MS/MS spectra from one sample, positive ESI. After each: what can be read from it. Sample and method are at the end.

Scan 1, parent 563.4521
picco 365.3784 int. 167 <C25H49O+>
picco 137.1331 int. 208 <C10H17+>
picco 125.1329 int. 161 <C9H17+>
picco 123.1169 int. 378
picco 111.1170 int. 400 <C8H15+>
picco 109.1014 int. 639 <C8H13+>
picco 97.1013 int. 806 <C7H13+>
picco 95.0857 int. 1000 <C7H11+>
picco 83.0858 int. 439 <C6H11+>
picco 81.0702 int. 814 <C6H9+>
Call: C31H63O8+; most likely C31H62O8 as [M+H]+. No structure assigned. Confidence 0.96. Elutes at 7.9 min.
Structure candidates for C31H62O8 [M+H]+, most likely first: 12% CC(O)CCCCCCCCCCCCCCCCCCCCC(O)CCOC1OC(CO)C(O)C(O)C1O (in silico); 88% none of these

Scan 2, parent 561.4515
picco 561.4520 int. 1000 <C35H61O5+ precursor>
picco 543.4412 int. 315 <C35H59O4+ (loss of H2O)>
picco 309.2427 int. 249 <C19H33O3+>
picco 135.1169 int. 245 <C10H15+>
picco 121.1013 int. 260
picco 109.1013 int. 331 <C8H13+>
picco 107.0856 int. 173 <C8H11+>
picco 95.0856 int. 469 <C7H11+>
picco 93.0700 int. 195 <C7H9+>
picco 81.0701 int. 412 <C6H9+>
Call: The ion is C35H61O5+. Class: Glycerolipids. Confidence 0.99. Elutes at 8.1 min.

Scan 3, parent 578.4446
picco 560.4348 int. 1000 <C31H62NO5S+ (loss of H2O)>
picco 352.2517 int. 205 <C17H38NO4S+>
picco 338.2353 int. 338 <C16H36NO4S+>
picco 334.2415 int. 806 <C17H36NO3S+>
picco 320.2253 int. 922 <C16H34NO3S+>
picco 124.0064 int. 517 <C2H6NO3S+>
picco 109.1013 int. 188 <C8H13+>
picco 95.0856 int. 195 <C7H11+>
picco 83.0858 int. 142 <C6H11+>
picco 81.0700 int. 189 <C6H9+>
Call: C31H64NO6S+; most likely C31H63NO6S as [M+H]+. No structure assigned. Class: Fatty Acyls. Confidence 0.92. Elutes at 8.2 min.
Structure candidates for C31H63NO6S [M+H]+, most likely first: 12% CCCCCCCCCCCCCC(O)C(=O)NC(CS(=O)(=O)O)C(O)CCCCCCCCCCCCC; 8% CC(C)CCCCCCCCCCC(O)C(=O)NC(CS(=O)(=O)O)C(O)CCCCCCCCCCC(C)C (in silico); 80% none of these

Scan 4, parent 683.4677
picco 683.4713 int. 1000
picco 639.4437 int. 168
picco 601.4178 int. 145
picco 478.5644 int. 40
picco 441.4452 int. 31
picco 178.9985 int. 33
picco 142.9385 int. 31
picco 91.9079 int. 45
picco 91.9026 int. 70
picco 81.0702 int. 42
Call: Unknown. Elutes at 7.0 min.

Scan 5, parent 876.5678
picco 517.4243 int. 100 <C33H57O4+>
picco 307.2271 int. 171 <C19H31O3+>
picco 285.2428 int. 1000 <C17H33O3+>
picco 233.1901 int. 157 <C16H25O+>
picco 215.1801 int. 149 <C16H23+>
picco 149.1330 int. 70 <C11H17+>
picco 135.1171 int. 105 <C10H15+>
picco 95.0858 int. 77 <C7H11+>
picco 85.0286 int. 65 <C4H5O2+>
picco 81.0701 int. 92 <C6H9+>
Call: [M+NH4]+ of DGDG 14:0_16:3, C45H78O15 (rule-based lipid annotation). Elutes at 8.1 min.

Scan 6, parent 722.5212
picco 176.0556 int. 1000 <C6H10NO5+>
picco 163.1476 int. 26
picco 158.0450 int. 338 <C6H8NO4+>
picco 140.0344 int. 326 <C6H6NO3+>
picco 113.0234 int. 46 <C5H5O3+>
picco 112.0394 int. 76 <C5H6NO2+>
picco 104.0341 int. 65 <C3H6NO3+>
picco 97.0285 int. 37
picco 85.0286 int. 55 <C4H5O2+>
picco 76.0397 int. 38
Call: The ion is C41H72NO9+. Class: Prenol lipids. Confidence 0.98. Elutes at 7.6 min.

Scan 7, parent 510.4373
picco 493.4116 int. 212 <C27H57O7+ (loss of NH3)>
picco 299.2957 int. 41
picco 283.1763 int. 136 <C12H27O7+>
picco 177.1123 int. 153
picco 133.0860 int. 514
picco 111.1172 int. 40
picco 97.1014 int. 32
picco 89.0599 int. 1000
picco 85.1014 int. 161 <C6H13+>
picco 83.0860 int. 52 <C6H11+>
Call: C27H60NO7+; most likely C27H56O7 as [M+NH4]+. No structure assigned. Class: Organooxygen compounds. Confidence 0.98. Elutes at 7.4 min.
Structure candidates for C27H56O7 [M+NH4]+, most likely first: 50% CCCCCCCCCCCCCCCOCCOCCOCCOCCOCCOCCO; 50% none of these

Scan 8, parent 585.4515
picco 585.4504 int. 1000 <C37H61O5+ precursor>
picco 147.1169 int. 199 <C11H15+>
picco 135.1168 int. 204 <C10H15+>
picco 133.1013 int. 248 <C10H13+>
picco 121.1012 int. 243
picco 109.1013 int. 252 <C8H13+>
picco 107.0856 int. 197 <C8H11+>
picco 95.0856 int. 370 <C7H11+>
picco 93.0700 int. 266 <C7H9+>
picco 81.0701 int. 384 <C6H9+>
Call: The ion is C37H61O5+. Confidence 0.96. Elutes at 7.8 min.

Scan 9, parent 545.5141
picco 473.4719 int. 291 <C33H61O+ (loss of H8O4)>
picco 135.1169 int. 228 <C10H15+>
picco 123.1168 int. 406
picco 121.1014 int. 238
picco 111.1170 int. 235 <C8H15+>
picco 109.1013 int. 647 <C8H13+>
picco 97.1013 int. 495 <C7H13+>
picco 95.0856 int. 1000 <C7H11+>
picco 83.0858 int. 366 <C6H11+>
picco 81.0701 int. 870 <C6H9+>
Call: C33H69O5+; most likely C33H68O5 as [M+H]+. No structure assigned. Confidence 0.98. Elutes at 6.8 min.

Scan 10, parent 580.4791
picco 383.3875 int. 243 <C25H51O2+>
picco 365.3787 int. 405
picco 137.1323 int. 252 <C10H17+>
picco 123.1169 int. 477
picco 111.1170 int. 460 <C8H15+>
picco 109.1014 int. 729 <C8H13+>
picco 97.1012 int. 877 <C7H13+>
picco 95.0857 int. 993 <C7H11+>
picco 83.0857 int. 519 <C6H11+>
picco 81.0702 int. 1000 <C6H9+>
Call: C31H66NO8+; most likely C31H62O8 as [M+NH4]+. No structure assigned. Confidence 0.95. Elutes at 7.9 min.
Structure candidates for C31H62O8 [M+NH4]+, most likely first: 12% CC(O)CCCCCCCCCCCCCCCCCCCCC(O)CCOC1OC(CO)C(O)C(O)C1O (in silico); 88% none of these

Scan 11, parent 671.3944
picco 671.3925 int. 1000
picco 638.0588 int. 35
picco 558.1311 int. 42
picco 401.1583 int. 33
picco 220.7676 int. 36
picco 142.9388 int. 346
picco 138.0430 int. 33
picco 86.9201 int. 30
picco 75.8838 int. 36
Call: No confident match or formula. Elutes at 8.1 min.

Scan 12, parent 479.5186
picco 427.7220 int. 62
picco 288.2161 int. 63
picco 125.1325 int. 199 <C9H17+>
picco 111.1168 int. 562 <C8H15+>
picco 99.1168 int. 58 <C7H15+>
picco 97.1013 int. 1000 <C7H13+>
picco 95.0855 int. 69 <C7H11+>
picco 85.1015 int. 429 <C6H13+>
picco 83.0858 int. 585 <C6H11+>
picco 81.0702 int. 126 <C6H9+>
Call: C33H67O+; most likely C33H66O as [M+H]+. No structure assigned. Confidence 0.85. Elutes at 7.0 min.

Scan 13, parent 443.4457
picco 407.4254 int. 212 <C28H55O+ (loss of 2 H2O)>
picco 125.1326 int. 199 <C9H17+>
picco 123.1170 int. 306
picco 111.1170 int. 540 <C8H15+>
picco 109.1013 int. 487 <C8H13+>
picco 97.1013 int. 1000 <C7H13+>
picco 95.0856 int. 707 <C7H11+>
picco 85.1013 int. 194 <C6H13+>
picco 83.0858 int. 725 <C6H11+>
picco 81.0701 int. 580 <C6H9+>
Call: C28H59O3+; most likely C28H58O3 as [M+H]+. No structure assigned. Class: Fatty Acyls. Confidence 0.99. Elutes at 7.2 min.
Structure candidates for C28H58O3 [M+H]+, most likely first: 17% octacosane-1,10,28-triol, OCCCCCCCCCCCCCCCCCCC(O)CCCCCCCCCO; 6% octacosane-1,3,27-triol, CC(O)CCCCCCCCCCCCCCCCCCCCCCCC(O)CCO; 77% none of these

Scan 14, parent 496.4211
picco 479.3924 int. 182
picco 285.2793 int. 66
picco 283.1745 int. 116 <C12H27O7+>
picco 177.1127 int. 129
picco 133.0860 int. 498
picco 117.0910 int. 28
picco 97.1016 int. 39
picco 89.0598 int. 1000
picco 85.1013 int. 187 <C6H13+>
picco 83.0859 int. 35
Call: C26H58NO7+; most likely C26H54O7 as [M+NH4]+. No structure assigned. Class: Organooxygen compounds. Confidence 0.96. Elutes at 6.9 min.
Structure candidates for C26H54O7 [M+NH4]+, most likely first: 57% 3,6,9,12,15,18-Hexaoxadotriacontan-1-ol, CCCCCCCCCCCCCCOCCOCCOCCOCCOCCOCCO; 43% none of these

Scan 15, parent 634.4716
picco 616.4610 int. 429 <C34H66NO6S+ (loss of H2O)>
picco 598.4504 int. 376 <C34H64NO5S+ (loss of 2 H2O)>
picco 580.4396 int. 154 <C34H62NO4S+ (loss of 3 H2O)>
picco 396.2780 int. 203 <C19H42NO5S+>
picco 378.2676 int. 1000 <C19H40NO4S+>
picco 360.2571 int. 441 <C19H38NO3S+>
picco 278.2845 int. 200 <C19H36N+>
picco 124.0064 int. 202 <C2H6NO3S+>
picco 95.0856 int. 191 <C7H11+>
picco 81.0701 int. 191 <C6H9+>
Call: Ion C34H68NO7S+; neutral C34H67NO7S, RDBE 2; structure open. Elutes at 8.1 min.

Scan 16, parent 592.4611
picco 574.4506 int. 283 <C32H64NO5S+ (loss of H2O)>
picco 556.4408 int. 145 <C32H62NO4S+ (loss of 2 H2O)>
picco 352.2523 int. 760 <C17H38NO4S+>
picco 334.2416 int. 1000 <C17H36NO3S+>
picco 252.2691 int. 95 <C17H34N+>
picco 124.0065 int. 414 <C2H6NO3S+>
picco 109.1014 int. 100 <C8H13+>
picco 95.0857 int. 101 <C7H11+>
picco 83.0857 int. 55 <C6H11+>
picco 81.0701 int. 81 <C6H9+>
Call: C32H66NO6S+; most likely C32H65NO6S as [M+H]+. No structure assigned. Class: Fatty Acyls. Confidence 0.95. Elutes at 7.9 min.
Structure candidates for C32H65NO6S [M+H]+, most likely first: 23% CC(C)CCCCCCCCCCCC(O)C(CS(=O)(=O)O)NC(=O)C(O)CCCCCCCCCCC(C)C; 3% CCCCCCCCCCCCCCC(O)C(CS(=O)(=O)O)NC(=O)C(O)CCCCCCCCCCCCC; 74% none of these

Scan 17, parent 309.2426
picco 309.2429 int. 1000 <C19H33O3+ precursor>
picco 135.1169 int. 154 <C10H15+>
picco 133.1013 int. 112 <C10H13+>
picco 123.1169 int. 124
picco 121.1014 int. 118
picco 109.1014 int. 316 <C8H13+>
picco 95.0856 int. 544 <C7H11+>
picco 93.0700 int. 165 <C7H9+>
picco 83.0857 int. 178 <C6H11+>
picco 81.0701 int. 465 <C6H9+>
Call: The ion is C19H33O3+. Confidence 1.00. Elutes at 8.1 min.

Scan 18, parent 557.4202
picco 557.4202 int. 1000 <C35H57O5+ precursor>
picco 159.1171 int. 208 <C12H15+>
picco 147.1168 int. 261 <C11H15+>
picco 145.1014 int. 203 <C11H13+>
picco 133.1015 int. 241 <C10H13+>
picco 121.1013 int. 269
picco 119.0857 int. 208 <C9H11+>
picco 95.0857 int. 256 <C7H11+>
picco 93.0700 int. 203 <C7H9+>
picco 81.0701 int. 386 <C6H9+>
Call: The ion is C35H57O5+. Confidence 0.98. Elutes at 7.0 min.

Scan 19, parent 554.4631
picco 538.4396 int. 172
picco 328.2060 int. 102
picco 177.1129 int. 137
picco 158.1172 int. 65 <C8H16NO2+>
picco 134.0895 int. 167
picco 133.0860 int. 682
picco 107.0701 int. 60 <C4H11O3+>
picco 90.0630 int. 145
picco 89.0599 int. 1000
picco 85.1013 int. 200 <C6H13+>
Call: C29H64NO8+; most likely C29H60O8 as [M+NH4]+. No structure assigned. Class: Organooxygen compounds. Confidence 0.94. Elutes at 7.4 min.
Structure candidates for C29H60O8 [M+NH4]+, most likely first: 48% CCCCCCCCCCCCCCCOCCOCCOCCOCCOCCOCCOCCO; 52% none of these

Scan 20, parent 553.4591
picco 397.3425 int. 180 <C23H45N2O3+>
picco 379.3322 int. 370 <C23H43N2O2+>
picco 361.3228 int. 81 <C23H41N2O+>
picco 333.3249 int. 29
picco 265.2540 int. 35
picco 142.9389 int. 28
picco 141.0662 int. 55 <C6H9N2O2+>
picco 121.1015 int. 20
picco 115.0868 int. 1000 <C5H11N2O+>
picco 97.0766 int. 21
Call: C32H61N2O5+; most likely C32H60N2O5 as [M+H]+. No structure assigned. Class: Carboxylic acids and derivatives. Confidence 0.95. Elutes at 7.3 min.

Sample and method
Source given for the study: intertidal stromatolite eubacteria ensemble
Mass spectrometer: Q Exactive
Preparation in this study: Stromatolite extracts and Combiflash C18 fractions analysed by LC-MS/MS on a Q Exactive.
Setting: intertidal pool
Study: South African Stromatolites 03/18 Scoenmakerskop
